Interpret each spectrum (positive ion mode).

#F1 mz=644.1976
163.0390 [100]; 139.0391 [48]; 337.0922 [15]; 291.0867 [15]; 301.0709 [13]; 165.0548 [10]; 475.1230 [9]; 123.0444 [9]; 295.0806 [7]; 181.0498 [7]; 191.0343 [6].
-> Likely formula C31H30O14 ([M+NH4]+, ion C31H34NO14+). (p = 0.98). Observed at 3.8 min.
Fragment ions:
  475.1230 C23H23O11+ (C8H11NO3 lost)
  337.0922 C16H17O8+
  301.0709 C16H13O6+
  295.0806 C14H15O7+
  291.0867 C15H15O6+
  191.0343 C10H7O4+
  181.0498 C9H9O4+
  165.0548 C9H9O3+
  163.0390 C9H7O3+
  139.0391 C7H7O3+
  123.0444 C7H7O2+

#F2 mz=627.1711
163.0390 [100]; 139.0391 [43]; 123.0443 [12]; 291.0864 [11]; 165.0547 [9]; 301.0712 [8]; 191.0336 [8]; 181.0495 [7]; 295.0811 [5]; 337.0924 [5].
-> Composition C31H31O14+; not identified further. (p = 0.98). Observed at 3.8 min.
Fragment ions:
  337.0924 C16H17O8+
  301.0712 C16H13O6+
  295.0811 C14H15O7+
  291.0864 C15H15O6+
  191.0336 C10H7O4+
  181.0495 C9H9O4+
  165.0547 C9H9O3+
  163.0390 C9H7O3+
  139.0391 C7H7O3+
  123.0443 C7H7O2+

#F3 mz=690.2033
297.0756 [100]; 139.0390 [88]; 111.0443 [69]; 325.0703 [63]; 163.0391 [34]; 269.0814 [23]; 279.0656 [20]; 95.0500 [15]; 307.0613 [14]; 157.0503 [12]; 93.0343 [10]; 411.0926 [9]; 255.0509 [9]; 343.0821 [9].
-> Likely formula C32H32O16 ([M+NH4]+, ion C32H36NO16+). (p = 0.94). Observed at 3.8 min.
Fragment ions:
  411.0926 C18H19O11+
  343.0821 C18H15O7+
  325.0703 C18H13O6+
  307.0613 C18H11O5+
  297.0756 C17H13O5+
  279.0656 C17H11O4+
  269.0814 C16H13O4+
  255.0509 C11H11O7+
  163.0391 C9H7O3+
  157.0503 C7H9O4+
  139.0390 C7H7O3+
  111.0443 C6H7O2+
  95.0500 C6H7O+
  93.0343 C6H5O+

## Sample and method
Species: Wollemia nobilis
MS platform: Orbitrap Fusion
Setting: botanical garden, adult live plants
Material: leaf
Title: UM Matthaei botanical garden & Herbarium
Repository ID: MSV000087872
